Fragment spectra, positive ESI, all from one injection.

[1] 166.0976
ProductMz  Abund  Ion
83.0606  39
84.0447  21
124.0870  1000  C6H10N3+
125.0711  83  C6H9N2O+
125.0822  130
148.0866  25
149.0708  31
149.0821  39
149.0909  25
166.0973  361  C8H12N3O+ precursor
Interpretation: C8H12N3O+; most likely C8H11N3O as [M+H]+. No structure assigned. Confidence 0.88. tR 10.2 min.
Possible structures for C8H11N3O [M+H]+ (probability): 0.09 N-(2,5-dimethylpyrimidin-4-yl)acetamide, CC(=O)Nc1nc(C)ncc1C (in silico) | 0.04 CC(=O)Nc1cnc(C)nc1C (in silico) | 0.04 CC(=O)Nc1nc(C)cnc1C (in silico) | 0.83 something else

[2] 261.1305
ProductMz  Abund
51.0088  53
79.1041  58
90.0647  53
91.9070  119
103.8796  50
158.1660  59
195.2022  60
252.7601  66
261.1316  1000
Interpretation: No annotation. tR 9.0 min.

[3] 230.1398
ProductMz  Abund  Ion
58.0656  6
82.0654  15  C5H8N+
107.0606  12  C6H7N2+
124.0869  30  C6H10N3+
148.0870  206  C8H10N3+
149.0822  6
172.0874  21  C10H10N3+
184.2068  5
188.1180  6
189.1137  116  C10H13N4+
213.1146  19  C12H13N4+
230.1407  1000  C12H16N5+ precursor
Interpretation: Composition C12H16N5+; not identified further. Confidence 1.00. tR 10.2 min.

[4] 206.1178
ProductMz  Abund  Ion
58.0657  408  C3H8N+
83.0606  51
115.9640  75
123.0440  201  C7H7O2+
123.9639  32
124.0869  56
147.0908  42
148.0867  54
149.0598  141  C9H9O2+
161.0954  53  C11H13O+
164.1061  37
164.1181  60
165.0910  81  C10H13O2+
165.1135  47
183.0004  37
189.0908  224  C12H13O2+
189.1150  54  C12H15NO+•
206.1164  1000  C12H16NO2+ precursor
Interpretation: Composition C12H16NO2+; not identified further. Confidence 0.99. tR 10.2 min.

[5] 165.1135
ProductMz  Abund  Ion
59.0609  29
66.0342  35  C4H4N+
83.0606  555  C4H7N2+
107.0604  268  C6H7N2+
123.0916  24
124.0870  177  C6H10N3+
125.0822  17
148.0869  737  C8H10N3+
165.1138  1000  C8H13N4+ precursor
Interpretation: Composition C8H13N4+; not identified further. Confidence 1.00. tR 10.2 min.

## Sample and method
Species: Homo sapiens
MS platform: Q Exactive
Study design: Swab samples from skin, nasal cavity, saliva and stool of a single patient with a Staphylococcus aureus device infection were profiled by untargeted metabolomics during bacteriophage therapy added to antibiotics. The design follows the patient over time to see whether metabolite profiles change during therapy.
Run details: material: skin swab; method: C18 reverse phase, positive ESI, Q Exactive; treatment: bacteriophage therapy with antibiotics; clinical group: Staphylococcus aureus device infection; time: day 19; extract: ethanol-water (1:1)
Title: Bacteriophage
Tags: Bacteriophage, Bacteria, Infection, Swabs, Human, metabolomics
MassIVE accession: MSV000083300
